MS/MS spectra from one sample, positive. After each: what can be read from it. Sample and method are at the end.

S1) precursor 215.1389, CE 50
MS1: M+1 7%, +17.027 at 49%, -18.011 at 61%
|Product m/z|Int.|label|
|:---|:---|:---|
|56.0494|22||
|70.0650|999|C4H8N+ (loss of C6H11NO3)|
|72.0807|43|C4H10N+ (loss of C6H9NO3)|
|74.0599|27|C3H8NO+ (loss of C7H11NO2)|
|84.0446|34|C4H6NO+ (loss of C6H13NO2)|
|86.0964|48|C5H12N+ (loss of C5H7NO3)|
|116.0703|34|C5H10NO2+ (loss of C5H9NO)|
|132.0654|32||
|215.1395|36|C10H19N2O3+ precursor|
Call: Tentative: H-Pro-Val-OH (C10H18N2O3, [M+H]+), CC(C)C(NC(=O)C1CCCN1)C(=O)O, or a close isomer. Retention time: 157 s.

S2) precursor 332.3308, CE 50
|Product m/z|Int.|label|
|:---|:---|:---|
|56.0493|28||
|58.0650|391|C3H8N+|
|60.0443|38||
|69.0698|40||
|72.0807|73|C4H10N+|
|74.0599|81||
|86.0963|372|C5H12N+|
|91.0541|999|C7H7+|
|101.0708|43||
|128.1068|21||
|142.1221|33||
|173.1281|116||
|187.1441|148||
|240.2684|239|C16H34N+ (loss of C7H8)|
|332.3310|374|C23H42N+ precursor|
Call: Likely formula C23H42N ([M]+, ion C23H42N+). (p = 0.96). Retention time: 156 s.
Chance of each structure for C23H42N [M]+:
  0.23 benzyl-dodecyl-diethylazanium, CCCCCCCCCCCC[N+](CC)(CC)Cc1ccccc1
  0.07 Benzyl-dimethyl-tetradecylammonium, CCCCCCCCCCCCCC[N+](C)(C)Cc1ccccc1
  0.70 not listed

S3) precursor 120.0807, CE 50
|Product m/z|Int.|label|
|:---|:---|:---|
|42.0337|24|C2H4N+ (loss of C6H6)|
|56.0494|264|C3H6N+ (loss of C5H4)|
|57.0333|19||
|74.0600|270||
|77.0385|26|C6H5+ (loss of C2H5N)|
|84.0444|22||
|91.0543|57|C7H7+ (loss of CH3N)|
|93.0698|100|C7H9+ (loss of HCN)|
|102.0549|55||
|103.0541|485|C8H7+ (loss of NH3)|
|120.0807|999|C8H10N+ precursor|
Call: Ion formula C8H10N+; adduct and structure open. (p = 1.00). Retention time: 153 s.

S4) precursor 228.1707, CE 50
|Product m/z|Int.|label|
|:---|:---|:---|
|69.0700|32||
|70.0650|999|C4H8N+ (loss of C7H14N2O2)|
|71.0683|68||
|72.0808|34||
|84.0810|38||
|86.0964|109|C5H12N+ (loss of C6H10N2O2)|
|87.0997|21||
|127.0868|25||
|183.1485|64|C10H19N2O+ (loss of CH3NO)|
|211.1438|47|C11H19N2O2+ (loss of NH3)|
Call: Ion formula C11H22N3O2+; adduct and structure open. (p = 0.99). Retention time: 154 s.
Chance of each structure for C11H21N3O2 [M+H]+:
  0.07 CC(C)CC1NC(=O)C(CCCN)NC1=O (in silico)
  0.04 3-(4-aminobutyl)-6-propan-2-ylpiperazine-2,5-dione, CC(C)C1NC(=O)C(CCCCN)NC1=O (in silico)
  0.89 not listed

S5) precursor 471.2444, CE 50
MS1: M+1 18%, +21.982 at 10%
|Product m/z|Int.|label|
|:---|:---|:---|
|55.0541|102|C4H7+|
|56.0494|24||
|69.0698|74|C5H9+|
|70.0650|289|C4H8N+|
|72.0807|999|C4H10N+|
|84.0442|270|C4H6NO+|
|86.0963|587|C5H12N+|
|102.0551|60|C4H8NO2+|
|112.1120|28||
|125.9797|26||
|127.0865|24||
|129.0660|45|C5H9N2O2+|
|130.0501|52|C5H8NO3+|
|148.0605|153|C5H10NO4+|
|183.1489|47|C10H19N2O+|
|197.1289|42|C10H17N2O2+|
|211.1445|45|C11H19N2O2+|
|247.1302|32||
Call: Ion formula C21H35N4O8+; adduct and structure open. (p = 0.90). Retention time: 157 s.

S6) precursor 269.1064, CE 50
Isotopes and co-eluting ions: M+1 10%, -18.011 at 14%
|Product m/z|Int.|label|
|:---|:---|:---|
|56.0494|119|C3H6N+|
|61.0105|80|C2H5S+|
|81.0445|102|C4H5N2+ (loss of C7H12N2O2S)|
|82.0524|121||
|83.0603|82|C4H7N2+ (loss of C7H10N2O2S)|
|93.0445|73|C5H5N2+ (loss of C6H12N2O2S)|
|95.0602|209|C5H7N2+ (loss of C6H10N2O2S)|
|104.0527|75|C4H10NS+ (loss of C7H7N3O2)|
|110.0711|999|C5H8N3+ (loss of C6H9NO2S)|
|120.0554|98|C6H6N3+ (loss of C5H11NO2S)|
|148.0868|323|C8H10N3+ (loss of C3H7NO2S)|
|165.0770|138|C7H9N4O+ (loss of C4H8OS)|
|166.0608|94|C7H8N3O2+ (loss of C4H9NS)|
|193.1081|180|C9H13N4O+ (loss of C2H4OS)|
|196.0903|99|C9H14N3S+ (loss of C2H3NO2)|
|221.1032|293|C10H13N4O2+ (loss of CH4S)|
|241.1118|78|C10H17N4OS+ (loss of CO)|
|269.1063|321|C11H17N4O2S+ precursor|
Call: Likely formula C11H16N4O2S ([M+H]+, ion C11H17N4O2S+). Class: Carboxylic acids and derivatives. (p = 0.97). Retention time: 155 s.
Chance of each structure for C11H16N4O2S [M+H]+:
  0.17 CSCCC1NC(=O)C(Cc2cnc[nH]2)NC1=O (in silico)
  0.83 not listed

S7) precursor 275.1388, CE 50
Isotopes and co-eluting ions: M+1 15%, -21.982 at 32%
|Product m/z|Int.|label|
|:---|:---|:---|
|70.0650|999|C4H8N+|
|132.0806|40|C9H10N+ (loss of C6H9NO3)|
Call: Likely formula C15H18N2O3 ([M+H]+, ion C15H19N2O3+). (p = 0.97). Retention time: 156 s.

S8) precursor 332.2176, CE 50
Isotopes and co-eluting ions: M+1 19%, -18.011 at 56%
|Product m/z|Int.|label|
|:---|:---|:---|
|56.0494|29||
|58.0650|394|C3H8N+|
|60.0442|43|C2H6NO+|
|69.0698|41|C5H9+|
|72.0807|70|C4H10N+|
|74.0599|82|C3H8NO+|
|86.0963|372|C5H12N+|
|91.0541|999|C7H7+|
|101.0710|31||
|128.1066|20||
|142.1228|31||
|173.1283|119|C8H17N2O2+ (loss of C7H13NO3)|
|187.1439|136|C9H19N2O2+ (loss of C6H11NO3)|
|240.2683|223||
Call: Likely formula C15H29N3O5 ([M+H]+, ion C15H30N3O5+). (p = 0.98). Retention time: 154 s.
Chance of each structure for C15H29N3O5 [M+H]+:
  0.50 Ile-Thr-Val, CCC(C)C(N)C(=O)NC(C(=O)NC(C(=O)O)C(C)C)C(C)O
  0.08 Leu-Thr-Val, CC(C)CC(N)C(=O)NC(C(=O)NC(C(=O)O)C(C)C)C(C)O
  0.42 not listed

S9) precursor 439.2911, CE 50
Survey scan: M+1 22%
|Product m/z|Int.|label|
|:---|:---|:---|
|70.0650|999|C4H8N+|
|86.0963|179|C5H12N+|
|98.0600|101|C5H8NO+|
|126.0549|46|C6H8NO2+|
|183.1491|88|C10H19N2O+|
|211.1440|39||
|229.1547|204|C11H21N2O3+|
|326.2071|169|C16H28N3O4+ (loss of C6H11NO)|
Call: Likely formula C22H38N4O5 ([M+H]+, ion C22H39N4O5+). Class: Polypeptides. (p = 1.00). Retention time: 155 s.
Chance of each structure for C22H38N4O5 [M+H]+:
  0.04 CC(C)CC(N)C(=O)N1CCCC1C(=O)N1CCCC1C(=O)NC(CC(C)C)C(=O)O
  0.04 CCC(C)C(NC(=O)C1CCCN1C(=O)C1CCCN1C(=O)C(N)CC(C)C)C(=O)O (in silico)
  0.03 CCC(C)C(N)C(=O)N1CCCC1C(=O)N1CCCC1C(=O)NC(C(=O)O)C(C)CC (in silico)
  0.03 CCC(C)C(N)C(=O)N1CCCC1C(=O)N1CCCC1C(=O)NC(CC(C)C)C(=O)O (in silico)
  0.86 not listed

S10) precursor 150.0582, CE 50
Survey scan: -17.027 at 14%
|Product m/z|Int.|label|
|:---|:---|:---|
|44.9523|33||
|56.0494|999|C3H6N+ (loss of C2H6O2S)|
|61.0106|836|C2H5S+ (loss of C3H7NO2)|
|74.0235|86|C2H4NO2+ (loss of C3H8S)|
|85.0287|41|C4H5O2+ (loss of CH7NS)|
|87.0264|104|C4H7S+ (loss of CH5NO2)|
|102.0550|105|C4H8NO2+ (loss of CH4S)|
|104.0525|429|C4H10NS+ (loss of CH2O2)|
|130.8524|40||
|133.0319|277|C5H9O2S+ (loss of NH3)|
|150.0578|41|C5H12NO2S+ precursor|
Call: [M+H]+, C5H11NO2S, CSCCC(N)C(=O)O, Methionine [level 2] Stereochemistry is not determined. Retention time: 153 s.

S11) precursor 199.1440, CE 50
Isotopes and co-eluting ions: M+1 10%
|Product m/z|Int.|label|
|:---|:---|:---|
|55.0541|52|C4H7+ (loss of C6H12N2O2)|
|69.0698|124|C5H9+ (loss of C5H10N2O2)|
|70.0651|62|C4H8N+ (loss of C6H11NO2)|
|72.0806|419|C4H10N+ (loss of C6H9NO2)|
|85.0759|126|C4H9N2+ (loss of C6H10O2)|
|86.0963|999|C5H12N+ (loss of C5H7NO2)|
|97.0759|24||
|153.1026|26||
|153.1385|285|C9H17N2+ (loss of CH2O2)|
|199.1440|149|C10H19N2O2+ precursor|
Call: Ion formula C10H19N2O2+; adduct and structure open. (p = 1.00). Retention time: 156 s.

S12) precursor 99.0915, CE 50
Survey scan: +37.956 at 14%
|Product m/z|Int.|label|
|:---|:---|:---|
|55.0542|67|C4H7+ (loss of CH4N2)|
|82.0650|228|C5H8N+ (loss of NH3)|
|99.0916|999|C5H11N2+ precursor|
Call: Ion formula C5H11N2+; adduct and structure open. Class: Organonitrogen compounds. (p = 1.00). Retention time: 154 s.
Chance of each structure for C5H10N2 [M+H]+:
  0.44 5-aminopentanenitrile, N#CCCCCN
  0.56 not listed

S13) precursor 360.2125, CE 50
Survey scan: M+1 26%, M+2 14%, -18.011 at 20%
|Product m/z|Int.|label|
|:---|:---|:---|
|56.0496|28||
|69.0703|21||
|70.0650|999|C4H8N+|
|72.0807|109|C4H10N+|
|84.0442|72|C4H6NO+|
|86.0963|265|C5H12N+|
|102.0549|33||
|104.0527|44||
|116.0709|25||
|120.0810|37||
|153.1022|76|C8H13N2O+|
|183.1132|22||
|197.1286|24||
|201.1053|42||
|201.1248|25||
|215.1401|42||
|217.1332|27||
|263.1393|93|C14H19N2O3+ (loss of C2H11NO3)|
Call: Likely formula C16H29N3O6 ([M+H]+, ion C16H30N3O6+). (p = 0.93). Retention time: 154 s.

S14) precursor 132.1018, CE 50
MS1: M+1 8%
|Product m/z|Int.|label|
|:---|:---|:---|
|41.0384|43|C3H5+ (loss of C3H9NO2)|
|43.0541|23|C3H7+ (loss of C3H7NO2)|
|44.0494|148|C2H6N+ (loss of C4H8O2)|
|46.0286|24||
|56.0494|91||
|57.0334|208||
|58.0286|81||
|58.0649|29||
|68.0493|42||
|69.0698|72|C5H9+ (loss of CH5NO2)|
|84.0441|47||
|86.0601|55||
|86.0963|999|C5H12N+ (loss of CH2O2)|
|114.0552|21||
|132.1024|23|C6H14NO2+ precursor|
Call: Formula C6H13NO2, ion [M+H]+. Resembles Leucine (CC(C)CC(N)C(=O)O) but not peak for peak; possibly an isomer. Retention time: 155 s.

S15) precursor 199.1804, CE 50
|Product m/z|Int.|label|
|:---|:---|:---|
|55.0541|35||
|69.0697|98|C5H9+ (loss of C6H14N2O)|
|70.0650|73|C4H8N+ (loss of C7H15NO)|
|72.0807|403|C4H10N+ (loss of C7H13NO)|
|85.0760|105|C4H9N2+ (loss of C7H14O)|
|86.0963|999|C5H12N+ (loss of C6H11NO)|
|97.0758|23||
|125.0711|20||
|153.1025|22||
|153.1386|204|C9H17N2+ (loss of C2H6O)|
Call: Ion formula C11H23N2O+; adduct and structure open. (p = 0.94). Retention time: 153 s.

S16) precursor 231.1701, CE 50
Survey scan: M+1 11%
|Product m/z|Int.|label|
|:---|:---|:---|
|55.0541|122|C4H7+ (loss of C7H16N2O3)|
|69.0697|81||
|70.0651|25|C4H8N+ (loss of C7H15NO3)|
|72.0807|999|C4H10N+ (loss of C7H13NO3)|
|86.0963|858|C5H12N+ (loss of C6H11NO3)|
|132.1015|22|C6H14NO2+ (loss of C5H9NO)|
Call: C11H22N2O3, seen as [M+H]+. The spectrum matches ValylIsoleucine, CCC(C)C(NC(=O)C(N)C(C)C)C(=O)O (MSI level 2). No standard was run, so an isomer is possible. Retention time: 156 s.

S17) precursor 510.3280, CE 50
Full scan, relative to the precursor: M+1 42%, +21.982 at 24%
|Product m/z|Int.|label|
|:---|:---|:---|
|70.0650|999|C4H8N+|
|72.0807|342|C4H10N+|
|116.0705|146|C5H10NO2+|
|169.1335|291|C9H17N2O+|
|171.1489|90|C9H19N2O+|
|197.1287|227|C10H17N2O2+|
|199.1445|29||
|213.1230|245|C10H17N2O3+|
|269.9098|26||
|296.1974|96|C15H26N3O3+|
|326.3706|26||
|454.9947|28||
Call: Likely formula C25H43N5O6 ([M+H]+, ion C25H44N5O6+). (p = 0.98). Retention time: 154 s.
Chance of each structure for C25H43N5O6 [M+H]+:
  0.53 CC(C)C(N)C(=O)NC(C(=O)NC(C(=O)N1CCCC1C(=O)N1CCCC1C(=O)O)C(C)C)C(C)C
  0.47 not listed

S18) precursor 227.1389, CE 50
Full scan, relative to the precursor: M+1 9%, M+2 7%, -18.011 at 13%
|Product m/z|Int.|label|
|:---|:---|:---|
|58.0651|22||
|68.0494|27||
|69.0698|32||
|70.0650|999|C4H8N+ (loss of C7H11NO3)|
|84.0808|25||
|86.0963|270|C5H12N+ (loss of C6H7NO3)|
|153.1391|22||
|181.1340|21||
|227.1396|41|C11H19N2O3+ precursor|
Call: Likely formula C11H18N2O3 ([M+H]+, ion C11H19N2O3+). Class: Carboxylic acids and derivatives. (p = 0.91). Retention time: 157 s.
Chance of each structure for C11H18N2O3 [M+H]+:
  0.08 CCC(C)C1NC(=O)C2C(O)CCN2C1=O
  0.05 CCC(C)C1NC(=O)C2CCC(O)N2C1=O
  0.04 cyclo(2-Hydroxy-Pro-Leu), CC(C)CC1NC(=O)C2(O)CCCN2C1=O
  0.04 Staphyloamide A, CCC(C)C1NC(=O)C2(O)CCCN2C1=O
  0.03 CC(C)CC1NC(=O)C2C(O)CCN2C1=O
  0.76 not listed

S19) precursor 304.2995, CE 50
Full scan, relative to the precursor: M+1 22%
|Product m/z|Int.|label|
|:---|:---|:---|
|58.0651|399|C3H8N+|
|91.0542|999|C7H7+|
|98.0599|29||
|212.2374|223|C14H30N+ (loss of C7H8)|
|245.1297|56||
|304.2995|328|C21H38N+ precursor|
Call: Ion formula C21H38N+; adduct and structure open. Class: Benzene and substituted derivatives. (p = 1.00). Retention time: 157 s.

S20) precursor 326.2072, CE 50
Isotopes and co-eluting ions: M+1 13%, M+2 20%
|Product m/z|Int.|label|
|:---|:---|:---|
|70.0650|999|C4H8N+|
|86.0964|35||
|98.0599|29||
|116.0705|25||
|183.1489|57|C10H19N2O+ (loss of C6H9NO3)|
|229.1544|160|C11H21N2O3+ (loss of C5H7NO)|
Call: Ion formula C16H28N3O4+; adduct and structure open. (p = 1.00). Retention time: 154 s.

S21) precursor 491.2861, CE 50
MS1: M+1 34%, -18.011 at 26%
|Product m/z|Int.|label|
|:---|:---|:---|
|70.0650|999|C4H8N+|
|72.0806|92|C4H10N+|
|86.0965|62|C5H12N+|
|91.0543|20||
|115.1249|21||
|136.0756|200|C8H10NO+|
|229.1547|203|C11H21N2O3+|
|235.1429|31||
|279.1334|37||
|420.1941|22||
Call: Likely formula C25H38N4O6 ([M+H]+, ion C25H39N4O6+). (p = 0.99). Retention time: 154 s.
Chance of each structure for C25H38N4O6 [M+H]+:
  0.07 CC(C)CC(NC(=O)C(N)C(C)C)C(=O)N1CCCC1C(=O)NC(Cc1ccc(O)cc1)C(=O)O (in silico)
  0.05 CCC(C)C(NC(=O)C(N)C(C)C)C(=O)N1CCCC1C(=O)NC(Cc1ccc(O)cc1)C(=O)O (in silico)
  0.88 not listed

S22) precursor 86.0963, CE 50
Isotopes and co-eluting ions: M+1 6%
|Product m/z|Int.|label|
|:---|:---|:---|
|41.0385|198|C3H5+ (loss of C2H7N)|
|42.0338|29||
|43.0542|132|C3H7+ (loss of C2H5N)|
|44.0494|797|C2H6N+ (loss of C3H6)|
|57.0572|82||
|58.0651|43|C3H8N+ (loss of C2H4)|
|69.0698|384|C5H9+ (loss of NH3)|
|86.0963|999|C5H12N+ precursor|
Call: Ion formula C5H12N+; adduct and structure open. May be an in-source fragment. (p = 1.00). Retention time: 155 s.

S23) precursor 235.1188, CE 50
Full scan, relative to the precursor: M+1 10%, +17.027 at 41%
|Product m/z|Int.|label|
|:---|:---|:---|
|70.0650|356|C4H8N+ (loss of C7H7N3O2)|
|81.0445|36|C4H5N2+ (loss of C7H10N2O2)|
|82.0525|175||
|83.0603|71|C4H7N2+ (loss of C7H8N2O2)|
|93.0446|42|C5H5N2+ (loss of C6H10N2O2)|
|110.0712|999|C5H8N3+ (loss of C6H7NO2)|
|121.0396|29|C6H5N2O+ (loss of C5H10N2O)|
|138.0659|29|C6H8N3O+ (loss of C5H7NO)|
|162.1026|102|C9H12N3+ (loss of C2H3NO2)|
|166.0611|56|C7H8N3O2+ (loss of C4H7N)|
|207.1241|61|C10H15N4O+ (loss of CO)|
|217.1084|45|C11H13N4O+ (loss of H2O)|
|235.1189|748|C11H15N4O2+ precursor|
Call: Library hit: Cyclo(his-pro); C11H14N4O2; [M+H]+; O=C1NC(Cc2cnc[nH]2)C(=O)N2CCCC12. Retention time: 155 s.

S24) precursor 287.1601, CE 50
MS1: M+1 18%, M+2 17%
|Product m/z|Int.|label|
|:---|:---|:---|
|55.0542|44|C4H7+|
|56.0493|367|C3H6N+|
|57.0698|42|C4H9+|
|69.0697|302|C5H9+|
|70.0651|336|C4H8N+|
|71.0684|76||
|82.0650|310|C5H8N+|
|84.0444|168|C4H6NO+|
|84.0812|43|C5H10N+|
|86.0964|227|C5H12N+|
|89.0422|87||
|102.0558|49|C4H8NO2+ (loss of C9H15NO3)|
|110.0602|233|C6H8NO+ (loss of C7H15NO4)|
|112.1120|999|C7H14N+ (loss of C6H9NO5)|
|128.0710|120|C6H10NO2+ (loss of C7H13NO3)|
|156.0659|86|C7H10NO3+ (loss of C6H13NO2)|
|158.1174|61|C8H16NO2+ (loss of C5H7NO3)|
|174.0763|149|C7H12NO4+ (loss of C6H11NO)|
Call: Ion formula C13H23N2O5+; adduct and structure open. (p = 0.92). Retention time: 153 s.

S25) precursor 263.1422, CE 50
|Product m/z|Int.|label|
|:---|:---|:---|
|56.0494|164|C3H6N+|
|61.0106|115|C2H5S+|
|69.0698|39||
|70.0650|999|C4H8N+ (loss of C7H15NO3S)|
|86.0963|291|C5H12N+ (loss of C6H11NO3S)|
|104.0528|117|C4H10NS+ (loss of C7H13NO3)|
|116.0704|151|C5H10NO2+ (loss of C6H13NOS)|
|120.0807|263|C8H10N+ (loss of C3H13NO3S)|
Call: Likely formula C11H22N2O3S ([M+H]+, ion C11H23N2O3S+). Class: Carboxylic acids and derivatives. (p = 0.99). Retention time: 156 s.
Chance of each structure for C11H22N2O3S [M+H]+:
  0.42 methionylisoleucine, CCC(C)C(NC(=O)C(N)CCSC)C(=O)O
  0.58 not listed

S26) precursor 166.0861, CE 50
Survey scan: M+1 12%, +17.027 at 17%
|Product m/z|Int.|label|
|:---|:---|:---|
|79.0541|23||
|81.0444|26||
|83.0603|57||
|93.0445|49||
|93.0699|33||
|95.0603|60||
|103.0541|150|C8H7+ (loss of CH5NO2)|
|107.0489|26||
|110.0712|246||
|120.0806|999|C8H10N+ (loss of CH2O2)|
|131.0490|23||
Call: Ion formula C9H12NO2+; adduct and structure open. May be an in-source fragment. (p = 1.00). Retention time: 155 s.

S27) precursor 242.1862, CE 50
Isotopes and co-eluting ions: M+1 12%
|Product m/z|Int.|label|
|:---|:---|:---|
|67.0541|60|C5H7+ (loss of C7H17N3O2)|
|69.0697|123|C5H9+ (loss of C7H15N3O2)|
|70.0651|53|C4H8N+ (loss of C8H16N2O2)|
|84.0806|584|C5H10N+ (loss of C7H14N2O2)|
|85.0396|286|C3H5N2O+ (loss of C9H19NO)|
|86.0963|431|C5H12N+ (loss of C7H12N2O2)|
|96.0806|75|C6H10N+ (loss of C6H14N2O2)|
|112.0756|220|C6H10NO+ (loss of C6H14N2O)|
|113.0346|100|C4H5N2O2+ (loss of C8H19N)|
|113.1072|279|C6H13N2+ (loss of C6H11NO2)|
|129.1020|49|C6H13N2O+ (loss of C6H11NO)|
|141.1021|445|C7H13N2O+ (loss of C5H11NO)|
|152.1431|148|C10H18N+ (loss of C2H6N2O2)|
|169.0967|49|C8H13N2O2+ (loss of C4H11N)|
|180.1383|36||
|197.1647|263|C11H21N2O+ (loss of CH3NO)|
|225.1596|999|C12H21N2O2+ (loss of NH3)|
|242.1860|243|C12H24N3O2+ precursor|
Call: Likely formula C12H23N3O2 ([M+H]+, ion C12H24N3O2+). (p = 0.74). Retention time: 154 s.
Chance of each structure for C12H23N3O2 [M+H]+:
  0.34 3-(4-aminobutyl)-6-(2-methylpropyl)piperazine-2,5-dione, CC(C)CC1NC(=O)C(CCCCN)NC1=O
  0.12 3-(4-aminobutyl)-6-[(2S)-butan-2-yl]piperazine-2,5-dione, CCC(C)C1NC(=O)C(CCCCN)NC1=O (in silico)
  0.54 not listed

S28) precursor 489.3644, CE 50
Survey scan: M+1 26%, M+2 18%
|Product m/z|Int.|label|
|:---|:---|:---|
|56.0496|118|C3H6N+|
|60.9392|90||
|70.0650|999|C4H8N+|
|72.0809|157|C4H10N+|
|84.0449|103|C4H6NO+|
|86.0965|329|C5H12N+|
|120.0811|94|C8H10N+|
|195.1657|86||
Call: Best ion formula, uncertain: C24H49N4O6+. Another ion of the same compound would help confirm this. (p = 0.51). Retention time: 152 s.

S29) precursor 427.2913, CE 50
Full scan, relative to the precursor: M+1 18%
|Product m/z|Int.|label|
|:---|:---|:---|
|53.0383|22||
|56.0495|35||
|70.0650|999|C4H8N+|
|72.0807|207|C4H10N+|
|82.1168|26||
|86.0963|160|C5H12N+|
|112.1124|79|C7H14N+|
|168.0484|24||
|169.1336|50|C9H17N2O+|
|175.1184|29||
|185.1648|41|C10H21N2O+|
|215.1387|235|C10H19N2O3+|
Call: Likely formula C21H38N4O5 ([M+H]+, ion C21H39N4O5+). (p = 0.96). Retention time: 156 s.
Chance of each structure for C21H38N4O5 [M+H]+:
  0.15 CC(C)CC(NC(=O)C(N)C(C)C)C(=O)N1CCCC1C(=O)NC(C(=O)O)C(C)C
  0.07 CCC(C)C(NC(=O)C(N)C(C)C)C(=O)N1CCCC1C(=O)NC(C(=O)O)C(C)C (in silico)
  0.78 not listed

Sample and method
Organism: Escherichia coli
Instrument: Thermo Orbitrap Exploris 240
Time: 2 h
Material: culture supernatant
Strain: clinical isolate
Dose: 4x MIC
Data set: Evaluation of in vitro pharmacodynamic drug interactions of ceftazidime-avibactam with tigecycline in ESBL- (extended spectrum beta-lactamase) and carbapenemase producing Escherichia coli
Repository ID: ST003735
